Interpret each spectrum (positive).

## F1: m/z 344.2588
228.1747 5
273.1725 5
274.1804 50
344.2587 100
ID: Composition C22H34NO2+; not identified further. Retention 5.5 min.
Annotated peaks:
m/z 344.2587 C22H34NO2+ (precursor)
m/z 274.1804 C17H24NO2+
m/z 228.1747 C16H22N+

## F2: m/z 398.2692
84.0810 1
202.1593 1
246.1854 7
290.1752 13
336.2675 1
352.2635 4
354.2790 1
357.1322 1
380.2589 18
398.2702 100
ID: Composition C25H36NO3+; not identified further. Retention 5.6 min.
Annotated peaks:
m/z 398.2702 C25H36NO3+ (precursor)
m/z 380.2589 C25H34NO2+
m/z 354.2790 C24H36NO+
m/z 352.2635 C24H34NO+
m/z 290.1752 C17H24NO3+
m/z 246.1854 C16H24NO+
m/z 202.1593 C14H20N+
m/z 84.0810 C5H10N+

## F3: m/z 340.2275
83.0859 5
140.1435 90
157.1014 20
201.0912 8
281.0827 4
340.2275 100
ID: Likely formula C22H29NO2 ([M+H]+, ion C22H30NO2+). Retention 6.0 min.
Annotated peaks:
m/z 340.2275 C22H30NO2+ (precursor)
m/z 201.0912 C13H13O2+
m/z 157.1014 C12H13+
m/z 140.1435 C9H18N+
m/z 83.0859 C6H11+

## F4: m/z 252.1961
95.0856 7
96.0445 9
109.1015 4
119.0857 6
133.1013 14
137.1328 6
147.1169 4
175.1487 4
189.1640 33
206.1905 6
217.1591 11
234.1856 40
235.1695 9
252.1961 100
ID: Composition C15H26NO2+; not identified further. Retention 6.0 min.
Annotated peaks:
m/z 252.1961 C15H26NO2+ (precursor)
m/z 235.1695 C15H23O2+
m/z 234.1856 C15H24NO+
m/z 217.1591 C15H21O+
m/z 206.1905 C14H24N+
m/z 189.1640 C14H21+
m/z 175.1487 C13H19+
m/z 147.1169 C11H15+
m/z 137.1328 C10H17+
m/z 133.1013 C10H13+
m/z 119.0857 C9H11+
m/z 109.1015 C8H13+
m/z 96.0445 C5H6NO+
m/z 95.0856 C7H11+

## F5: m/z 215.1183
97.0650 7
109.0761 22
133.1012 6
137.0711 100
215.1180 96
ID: Likely formula C13H14N2O ([M+H]+, ion C13H15N2O+). Retention 6.0 min.
Annotated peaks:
m/z 215.1180 C13H15N2O+ (precursor)
m/z 137.0711 C7H9N2O+
m/z 133.1012 C10H13+
m/z 109.0761 C6H9N2+
m/z 97.0650 C6H9O+
Candidates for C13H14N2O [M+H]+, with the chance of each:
Butrepyrazinone, Cc1nc(Cc2ccccc2)c(=O)[nH]c1C: 36%
6-benzyl-3,5-dimethyl-1H-pyrazin-2-one, Cc1nc(C)c(=O)[nH]c1Cc1ccccc1: 4%
other: 60%

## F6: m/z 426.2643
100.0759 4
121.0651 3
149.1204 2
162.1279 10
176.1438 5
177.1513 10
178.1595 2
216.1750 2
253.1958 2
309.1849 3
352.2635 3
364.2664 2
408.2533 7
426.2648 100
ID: Composition C26H36NO4+; not identified further. Retention 6.3 min.
Annotated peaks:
m/z 426.2648 C26H36NO4+ (precursor)
m/z 408.2533 C26H34NO3+
m/z 352.2635 C24H34NO+
m/z 309.1849 C21H25O2+
m/z 253.1958 C19H25+
m/z 216.1750 C15H22N+
m/z 178.1595 C12H20N+
m/z 177.1513 C12H19N+•
m/z 176.1438 C12H18N+
m/z 162.1279 C11H16N+
m/z 149.1204 C10H15N+•
m/z 121.0651 C8H9O+
m/z 100.0759 C5H10NO+

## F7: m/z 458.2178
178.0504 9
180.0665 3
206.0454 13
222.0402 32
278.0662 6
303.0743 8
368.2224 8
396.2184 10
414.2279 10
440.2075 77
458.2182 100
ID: Likely formula C25H31NO7 ([M+H]+, ion C25H32NO7+). Retention 6.3 min.
Annotated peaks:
m/z 458.2182 C25H32NO7+ (precursor)
m/z 440.2075 C25H30NO6+
m/z 414.2279 C24H32NO5+
m/z 396.2184 C24H30NO4+
m/z 368.2224 C23H30NO3+
m/z 278.0662 C13H12NO6+
m/z 222.0402 C10H8NO5+
m/z 206.0454 C10H8NO4+
m/z 180.0665 C9H10NO3+
m/z 178.0504 C9H8NO3+
Candidates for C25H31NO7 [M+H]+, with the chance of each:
Thallusin, CC1(C)CCCC2(C)C1CCC1(C)OC(C(=O)O)=C(c3ccc(C(=O)O)nc3C(=O)O)CC12: 34%
other: 66%

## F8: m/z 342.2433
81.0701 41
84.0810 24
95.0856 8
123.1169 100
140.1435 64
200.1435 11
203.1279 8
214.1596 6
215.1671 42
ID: C22H32NO2+ fits the precursor and fragments; [M+H]+ of C22H31NO2. Structure not assigned. Retention 6.4 min.
Annotated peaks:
m/z 215.1671 C15H21N+•
m/z 214.1596 C15H20N+
m/z 200.1435 C14H18N+
m/z 140.1435 C9H18N+
m/z 123.1169 C9H15+
m/z 95.0856 C7H11+
m/z 84.0810 C5H10N+
m/z 81.0701 C6H9+

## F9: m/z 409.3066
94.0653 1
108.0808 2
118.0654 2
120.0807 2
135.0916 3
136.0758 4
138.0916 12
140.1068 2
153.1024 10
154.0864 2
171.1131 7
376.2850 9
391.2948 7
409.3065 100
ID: Composition C23H41N2O4+; not identified further. Retention 6.5 min.
Annotated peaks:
m/z 409.3065 C23H41N2O4+ (precursor)
m/z 391.2948 C23H39N2O3+
m/z 171.1131 C8H15N2O2+
m/z 154.0864 C8H12NO2+
m/z 153.1024 C8H13N2O+
m/z 140.1068 C8H14NO+
m/z 138.0916 C8H12NO+
m/z 136.0758 C8H10NO+
m/z 135.0916 C8H11N2+
m/z 120.0807 C8H10N+
m/z 118.0654 C8H8N+
m/z 108.0808 C7H10N+
m/z 94.0653 C6H8N+

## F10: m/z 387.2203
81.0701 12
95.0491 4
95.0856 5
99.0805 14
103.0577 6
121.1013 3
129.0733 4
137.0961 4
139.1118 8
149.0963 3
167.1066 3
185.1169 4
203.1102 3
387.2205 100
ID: Level 4: C20H35O5S+. Retention 6.5 min.
Annotated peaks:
m/z 387.2205 C20H35O5S+ (precursor)
m/z 203.1102 C10H19O2S+
m/z 185.1169 C10H17O3+
m/z 167.1066 C10H15O2+
m/z 149.0963 C10H13O+
m/z 139.1118 C9H15O+
m/z 137.0961 C9H13O+
m/z 129.0733 C7H13S+
m/z 121.1013 C9H13+
m/z 103.0577 C5H11S+
m/z 99.0805 C6H11O+
m/z 95.0856 C7H11+
m/z 95.0491 C6H7O+
m/z 81.0701 C6H9+

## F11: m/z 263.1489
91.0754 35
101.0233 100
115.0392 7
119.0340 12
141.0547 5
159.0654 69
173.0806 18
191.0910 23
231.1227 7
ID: Composition C12H23O6+; not identified further. Retention 6.7 min.
Annotated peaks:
m/z 231.1227 C11H19O5+
m/z 191.0910 C8H15O5+
m/z 173.0806 C8H13O4+
m/z 159.0654 C7H11O4+
m/z 141.0547 C7H9O3+
m/z 119.0340 C4H7O4+
m/z 115.0392 C5H7O3+
m/z 101.0233 C4H5O3+
m/z 91.0754 C4H11O2+

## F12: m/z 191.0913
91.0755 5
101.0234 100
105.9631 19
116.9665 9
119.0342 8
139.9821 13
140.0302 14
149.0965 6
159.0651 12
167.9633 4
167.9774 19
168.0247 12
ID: Likely formula C8H14O5 ([M+H]+, ion C8H15O5+). Retention 6.7 min.
Annotated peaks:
m/z 159.0651 C7H11O4+
m/z 119.0342 C4H7O4+
m/z 101.0234 C4H5O3+
m/z 91.0755 C4H11O2+
Candidates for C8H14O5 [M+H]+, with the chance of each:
4-(3-methoxypropoxy)-4-oxobutanoic acid, COCCCOC(=O)CCC(=O)O: 49%
4-(2-methoxypropoxy)-4-oxobutanoic acid, COC(C)COC(=O)CCC(=O)O: 7%
4-(4-hydroxybutoxy)-4-oxobutanoic acid, O=C(O)CCC(=O)OCCCCO: 6%
other: 38%

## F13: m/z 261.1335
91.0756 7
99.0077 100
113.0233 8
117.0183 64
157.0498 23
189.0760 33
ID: Composition C12H21O6+; not identified further. Retention 6.8 min.
Annotated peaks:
m/z 189.0760 C8H13O5+
m/z 157.0498 C7H9O4+
m/z 117.0183 C4H5O4+
m/z 113.0233 C5H5O3+
m/z 99.0077 C4H3O3+
m/z 91.0756 C4H11O2+

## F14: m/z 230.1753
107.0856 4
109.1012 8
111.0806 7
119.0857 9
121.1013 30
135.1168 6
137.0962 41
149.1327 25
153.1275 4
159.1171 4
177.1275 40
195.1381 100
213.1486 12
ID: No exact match. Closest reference: 2-((1S)-1-Hydroxypentyl)-4-methoxy-2,3-dihydropyran-6-one, CCCCC(O)C1CC(OC)=CC(=O)O1 ([M+NH4]+ 232.1543), shifted by -1.9793 (+CH2 -O). 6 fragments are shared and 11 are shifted. Ion C12H24NO3+, neutral C12H20O3. Treat the relationship as a lead only. Retention 6.8 min.
Annotated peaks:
m/z 213.1486 C12H21O3+
m/z 195.1381 C12H19O2+
m/z 177.1275 C12H17O+
m/z 153.1275 C10H17O+
m/z 149.1327 C11H17+
m/z 137.0962 C9H13O+
m/z 135.1168 C10H15+
m/z 121.1013 C9H13+
m/z 119.0857 C9H11+
m/z 111.0806 C7H11O+
m/z 109.1012 C8H13+
m/z 107.0856 C8H11+

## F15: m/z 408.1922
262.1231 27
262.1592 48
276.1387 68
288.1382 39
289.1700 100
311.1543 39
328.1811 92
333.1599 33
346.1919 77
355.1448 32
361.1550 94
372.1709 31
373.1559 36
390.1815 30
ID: Likely formula C23H25N3O4 ([M+H]+, ion C23H26N3O4+). Retention 6.9 min.
Annotated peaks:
m/z 390.1815 C23H24N3O3+
m/z 373.1559 C23H21N2O3+
m/z 372.1709 C23H22N3O2+
m/z 361.1550 C22H21N2O3+
m/z 355.1448 C23H19N2O2+
m/z 346.1919 C22H24N3O+
m/z 333.1599 C21H21N2O2+
m/z 328.1811 C22H22N3+
m/z 311.1543 C22H19N2+
m/z 289.1700 C20H21N2+
m/z 288.1382 C20H18NO+
m/z 276.1387 C19H18NO+
m/z 262.1592 C19H20N+
m/z 262.1231 C18H16NO+

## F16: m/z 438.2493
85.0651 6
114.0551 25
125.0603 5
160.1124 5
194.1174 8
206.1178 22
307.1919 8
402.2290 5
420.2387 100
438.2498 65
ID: Composition C23H36NO7+; not identified further. Retention 7.7 min.
Annotated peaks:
m/z 438.2498 C23H36NO7+ (precursor)
m/z 420.2387 C23H34NO6+
m/z 402.2290 C23H32NO5+
m/z 307.1919 C18H27O4+
m/z 206.1178 C12H16NO2+
m/z 194.1174 C11H16NO2+
m/z 160.1124 C11H14N+
m/z 125.0603 C7H9O2+
m/z 114.0551 C5H8NO2+
m/z 85.0651 C5H9O+

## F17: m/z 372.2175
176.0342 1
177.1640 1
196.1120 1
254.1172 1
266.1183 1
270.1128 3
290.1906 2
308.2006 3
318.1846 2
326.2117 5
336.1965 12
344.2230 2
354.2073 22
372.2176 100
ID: Composition C22H30NO4+; not identified further. Retention 8.2 min.
Annotated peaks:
m/z 372.2176 C22H30NO4+ (precursor)
m/z 354.2073 C22H28NO3+
m/z 344.2230 C21H30NO3+
m/z 336.1965 C22H26NO2+
m/z 326.2117 C21H28NO2+
m/z 318.1846 C22H24NO+
m/z 308.2006 C21H26NO+
m/z 290.1906 C21H24N+
m/z 270.1128 C16H16NO3+
m/z 254.1172 C16H16NO2+
m/z 196.1120 C14H14N+
m/z 177.1640 C13H21+
m/z 176.0342 C9H6NO3+

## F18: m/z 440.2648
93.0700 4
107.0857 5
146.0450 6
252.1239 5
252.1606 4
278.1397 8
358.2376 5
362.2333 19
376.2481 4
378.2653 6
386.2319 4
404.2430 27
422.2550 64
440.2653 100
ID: The ion is best explained as C23H38NO7+. Retention 8.4 min.
Annotated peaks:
m/z 440.2653 C23H38NO7+ (precursor)
m/z 422.2550 C23H36NO6+
m/z 404.2430 C23H34NO5+
m/z 386.2319 C23H32NO4+
m/z 378.2653 C22H36NO4+
m/z 376.2481 C22H34NO4+
m/z 362.2333 C21H32NO4+
m/z 358.2376 C22H32NO3+
m/z 278.1397 C15H20NO4+
m/z 252.1606 C14H22NO3+
m/z 252.1239 C13H18NO4+
m/z 146.0450 C5H8NO4+
m/z 107.0857 C8H11+
m/z 93.0700 C7H9+

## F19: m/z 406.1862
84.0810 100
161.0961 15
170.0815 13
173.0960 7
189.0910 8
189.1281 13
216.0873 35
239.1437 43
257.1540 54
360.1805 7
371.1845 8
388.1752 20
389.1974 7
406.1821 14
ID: Likely formula C21H27NO7 ([M+H]+, ion C21H28NO7+). Retention 8.7 min.
Annotated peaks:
m/z 406.1821 C21H28NO7+ (precursor)
m/z 388.1752 C21H26NO6+
m/z 360.1805 C20H26NO5+
m/z 257.1540 C17H21O2+
m/z 239.1437 C17H19O+
m/z 216.0873 C9H14NO5+
m/z 189.1281 C13H17O+
m/z 189.0910 C12H13O2+
m/z 173.0960 C12H13O+
m/z 170.0815 C8H12NO3+
m/z 161.0961 C11H13O+
m/z 84.0810 C5H10N+

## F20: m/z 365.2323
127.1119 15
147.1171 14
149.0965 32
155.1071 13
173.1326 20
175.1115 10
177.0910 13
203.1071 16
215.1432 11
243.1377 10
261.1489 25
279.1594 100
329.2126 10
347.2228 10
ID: Composition C21H33O5+; not identified further. Retention 8.9 min.
Annotated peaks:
m/z 347.2228 C21H31O4+
m/z 329.2126 C21H29O3+
m/z 279.1594 C16H23O4+
m/z 261.1489 C16H21O3+
m/z 215.1432 C15H19O+
m/z 203.1071 C13H15O2+
m/z 177.0910 C11H13O2+
m/z 175.1115 C12H15O+
m/z 173.1326 C13H17+
m/z 155.1071 C9H15O2+
m/z 149.0965 C10H13O+
m/z 147.1171 C11H15+
m/z 127.1119 C8H15O+

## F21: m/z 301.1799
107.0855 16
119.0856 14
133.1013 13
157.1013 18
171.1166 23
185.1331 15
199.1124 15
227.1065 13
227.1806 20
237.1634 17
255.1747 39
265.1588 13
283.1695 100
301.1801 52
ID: Level 3: related to the [M+H-2H2O]+ ion of a known compound, C=C1C(=O)OC2C1CCC(C)C(CCC(=O)O)C2(C)O, with +C4H6 (+54.0470 Da). (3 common, 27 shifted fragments) Ion formula C19H25O3+. The link is tentative. Retention 9.6 min.
Annotated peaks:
m/z 301.1801 C19H25O3+ (precursor)
m/z 283.1695 C19H23O2+
m/z 265.1588 C19H21O+
m/z 255.1747 C18H23O+
m/z 237.1634 C18H21+
m/z 227.1806 C17H23+
m/z 227.1065 C15H15O2+
m/z 199.1124 C14H15O+
m/z 185.1331 C14H17+
m/z 171.1166 C13H15+
m/z 157.1013 C12H13+
m/z 133.1013 C10H13+
m/z 119.0856 C9H11+

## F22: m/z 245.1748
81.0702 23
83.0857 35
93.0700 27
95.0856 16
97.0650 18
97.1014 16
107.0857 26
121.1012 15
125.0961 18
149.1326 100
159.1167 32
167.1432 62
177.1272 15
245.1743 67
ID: Likely formula C13H24O4 ([M+H]+, ion C13H25O4+). Retention 9.6 min.
Annotated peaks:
m/z 245.1743 C13H25O4+ (precursor)
m/z 177.1272 C12H17O+
m/z 167.1432 C11H19O+
m/z 159.1167 C12H15+
m/z 149.1326 C11H17+
m/z 125.0961 C8H13O+
m/z 121.1012 C9H13+
m/z 107.0857 C8H11+
m/z 97.1014 C7H13+
m/z 97.0650 C6H9O+
m/z 95.0856 C7H11+
m/z 93.0700 C7H9+
m/z 83.0857 C6H11+
m/z 81.0702 C6H9+
Candidates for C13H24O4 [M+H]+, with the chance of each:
12-methoxy-12-oxododecanoic acid, COC(=O)CCCCCCCCCCC(=O)O: 9%
Brassylic acid, O=C(O)CCCCCCCCCCCC(=O)O: 3%
other: 88%

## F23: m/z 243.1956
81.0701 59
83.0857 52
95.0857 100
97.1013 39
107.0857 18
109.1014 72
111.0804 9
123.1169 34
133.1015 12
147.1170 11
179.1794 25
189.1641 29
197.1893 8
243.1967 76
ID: Level 3: related to the [M+H-H2O]+ ion of Brassylic acid, O=C(O)CCCCCCCCCCCC(=O)O, with +CH4 (+16.0313 Da). 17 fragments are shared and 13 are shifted. Ion formula C14H27O3+. Treat the relationship as a lead only. Retention 9.7 min.
Annotated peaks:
m/z 243.1967 C14H27O3+ (precursor)
m/z 197.1893 C13H25O+
m/z 189.1641 C14H21+
m/z 179.1794 C13H23+
m/z 147.1170 C11H15+
m/z 133.1015 C10H13+
m/z 123.1169 C9H15+
m/z 111.0804 C7H11O+
m/z 109.1014 C8H13+
m/z 107.0857 C8H11+
m/z 97.1013 C7H13+
m/z 95.0857 C7H11+
m/z 83.0857 C6H11+
m/z 81.0701 C6H9+

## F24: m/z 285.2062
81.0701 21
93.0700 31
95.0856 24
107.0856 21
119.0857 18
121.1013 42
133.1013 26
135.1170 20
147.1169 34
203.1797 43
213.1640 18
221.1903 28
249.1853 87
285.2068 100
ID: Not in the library, but it fragments like 8-hydroxy-8-(3-octyloxiran-2-yl)octanoic acid (CCCCCCCCC1OC1C(O)CCCCCCC(=O)O) offset by -30.0470 = -C2H6. 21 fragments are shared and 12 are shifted. So [M+H]+ of C16H28O4. Treat the relationship as a lead only. Retention 9.8 min.
Annotated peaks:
m/z 285.2068 C16H29O4+ (precursor)
m/z 249.1853 C16H25O2+
m/z 221.1903 C15H25O+
m/z 213.1640 C16H21+
m/z 203.1797 C15H23+
m/z 147.1169 C11H15+
m/z 135.1170 C10H15+
m/z 121.1013 C9H13+
m/z 119.0857 C9H11+
m/z 107.0856 C8H11+
m/z 95.0856 C7H11+
m/z 93.0700 C7H9+
m/z 81.0701 C6H9+

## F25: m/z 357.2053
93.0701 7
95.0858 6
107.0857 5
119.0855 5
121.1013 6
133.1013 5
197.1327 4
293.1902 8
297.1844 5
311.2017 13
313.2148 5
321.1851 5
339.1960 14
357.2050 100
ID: Tentative composition C22H29O4+. Retention 9.8 min.
Annotated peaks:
m/z 357.2050 C22H29O4+ (precursor)
m/z 339.1960 C22H27O3+
m/z 321.1851 C22H25O2+
m/z 311.2017 C21H27O2+
m/z 297.1844 C20H25O2+
m/z 293.1902 C21H25O+
m/z 197.1327 C15H17+
m/z 133.1013 C10H13+
m/z 121.1013 C9H13+
m/z 119.0855 C9H11+
m/z 107.0857 C8H11+
m/z 95.0858 C7H11+
m/z 93.0701 C7H9+

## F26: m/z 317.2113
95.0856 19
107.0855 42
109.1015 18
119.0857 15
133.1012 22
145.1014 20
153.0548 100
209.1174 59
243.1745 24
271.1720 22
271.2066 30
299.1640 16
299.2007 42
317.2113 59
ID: Composition C20H29O3+; not identified further. Retention 9.8 min.
Annotated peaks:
m/z 317.2113 C20H29O3+ (precursor)
m/z 299.2007 C20H27O2+
m/z 271.2066 C19H27O+
m/z 243.1745 C17H23O+
m/z 209.1174 C12H17O3+
m/z 153.0548 C8H9O3+
m/z 145.1014 C11H13+
m/z 133.1012 C10H13+
m/z 119.0857 C9H11+
m/z 109.1015 C8H13+
m/z 107.0855 C8H11+
m/z 95.0856 C7H11+

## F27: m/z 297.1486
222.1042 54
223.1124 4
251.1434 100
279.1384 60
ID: Composition C19H21O3+; not identified further. Retention 10.1 min.
Annotated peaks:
m/z 279.1384 C19H19O2+
m/z 251.1434 C18H19O+
m/z 223.1124 C16H15O+
m/z 222.1042 C16H14O+•

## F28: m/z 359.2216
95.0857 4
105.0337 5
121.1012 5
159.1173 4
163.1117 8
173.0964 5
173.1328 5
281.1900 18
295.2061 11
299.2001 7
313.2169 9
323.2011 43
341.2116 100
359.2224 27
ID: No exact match. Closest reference: hydroxyprogesterone, CC(=O)C1(O)CCC2C3CCC4=CC(=O)CCC4(C)C3CCC21C ([M+H]+ 331.2268), shifted by +27.9949 (+CO). 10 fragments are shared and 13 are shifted. Formula C22H30O4, [M+H]+. The scaffold is a hypothesis. Retention 10.1 min.
Annotated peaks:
m/z 359.2224 C22H31O4+ (precursor)
m/z 341.2116 C22H29O3+
m/z 323.2011 C22H27O2+
m/z 313.2169 C21H29O2+
m/z 299.2001 C20H27O2+
m/z 295.2061 C21H27O+
m/z 281.1900 C20H25O+
m/z 173.1328 C13H17+
m/z 173.0964 C12H13O+
m/z 163.1117 C11H15O+
m/z 159.1173 C12H15+

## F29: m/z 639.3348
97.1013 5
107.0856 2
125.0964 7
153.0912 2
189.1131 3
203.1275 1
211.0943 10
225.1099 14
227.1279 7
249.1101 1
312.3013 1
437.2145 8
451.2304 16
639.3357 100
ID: Likely formula C31H52O12 ([M+Na]+, ion C31H52NaO12+). Likely class: Glycerolipids. Retention 10.1 min.
Annotated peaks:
m/z 639.3357 C31H52NaO12+ (precursor)
m/z 451.2304 C22H36NaO8+
m/z 437.2145 C21H34NaO8+
m/z 249.1101 C12H18NaO4+
m/z 227.1279 C12H19O4+
m/z 225.1099 C10H18NaO4+
m/z 211.0943 C9H16NaO4+
m/z 203.1275 C10H19O4+
m/z 189.1131 C9H17O4+
m/z 153.0912 C9H13O2+
m/z 125.0964 C8H13O+
m/z 107.0856 C8H11+
m/z 97.1013 C7H13+

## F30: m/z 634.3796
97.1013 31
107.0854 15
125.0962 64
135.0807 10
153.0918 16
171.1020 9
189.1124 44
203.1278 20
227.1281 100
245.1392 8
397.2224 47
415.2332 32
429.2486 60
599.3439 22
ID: Likely formula C31H52O12 ([M+NH4]+, ion C31H56NO12+). Retention 10.1 min.
Annotated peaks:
m/z 599.3439 C31H51O11+
m/z 429.2486 C22H37O8+
m/z 415.2332 C21H35O8+
m/z 397.2224 C21H33O7+
m/z 245.1392 C12H21O5+
m/z 227.1281 C12H19O4+
m/z 203.1278 C10H19O4+
m/z 189.1124 C9H17O4+
m/z 171.1020 C9H15O3+
m/z 153.0918 C9H13O2+
m/z 135.0807 C9H11O+
m/z 125.0962 C8H13O+
m/z 107.0854 C8H11+
m/z 97.1013 C7H13+

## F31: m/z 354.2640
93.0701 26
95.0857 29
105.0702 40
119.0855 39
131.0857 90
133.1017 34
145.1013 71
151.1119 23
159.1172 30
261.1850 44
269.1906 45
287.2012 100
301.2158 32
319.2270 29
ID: Likely formula C20H32O4 ([M+NH4]+, ion C20H36NO4+). Retention 10.3 min.
Annotated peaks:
m/z 319.2270 C20H31O3+
m/z 301.2158 C20H29O2+
m/z 287.2012 C19H27O2+
m/z 269.1906 C19H25O+
m/z 261.1850 C17H25O2+
m/z 159.1172 C12H15+
m/z 151.1119 C10H15O+
m/z 145.1013 C11H13+
m/z 133.1017 C10H13+
m/z 131.0857 C10H11+
m/z 119.0855 C9H11+
m/z 105.0702 C8H9+
m/z 95.0857 C7H11+
m/z 93.0701 C7H9+

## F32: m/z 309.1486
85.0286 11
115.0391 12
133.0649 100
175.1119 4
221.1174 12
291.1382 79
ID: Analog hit: Enterolactone | O=C1OCC(Cc2cccc(O)c2)C1Cc1cccc(O)c1 | [M+H-H2O]+ | delta +28.0313 | +C2H4. 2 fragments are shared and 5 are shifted. That gives C20H21O3+. The scaffold is a hypothesis. Retention 10.3 min.
Annotated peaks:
m/z 291.1382 C20H19O2+
m/z 221.1174 C13H17O3+
m/z 133.0649 C9H9O+

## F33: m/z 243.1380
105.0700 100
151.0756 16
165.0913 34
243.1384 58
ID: Composition C16H19O2+; not identified further. Likely class: Stilbenes. Retention 10.4 min.
Annotated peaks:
m/z 243.1384 C16H19O2+ (precursor)
m/z 165.0913 C10H13O2+
m/z 151.0756 C9H11O2+
m/z 105.0700 C8H9+

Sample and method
Source given for the study: environmental samples
Mass spectrometer: Q Exactive
Preparation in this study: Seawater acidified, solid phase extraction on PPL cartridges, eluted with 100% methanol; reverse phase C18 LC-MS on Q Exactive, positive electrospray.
Extract: solid phase extraction (PPL), methanol
Material: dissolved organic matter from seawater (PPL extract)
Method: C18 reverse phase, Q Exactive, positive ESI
Data set: Lab ETNP 2017 and 2018
Tags: DOM, marine metabolomes
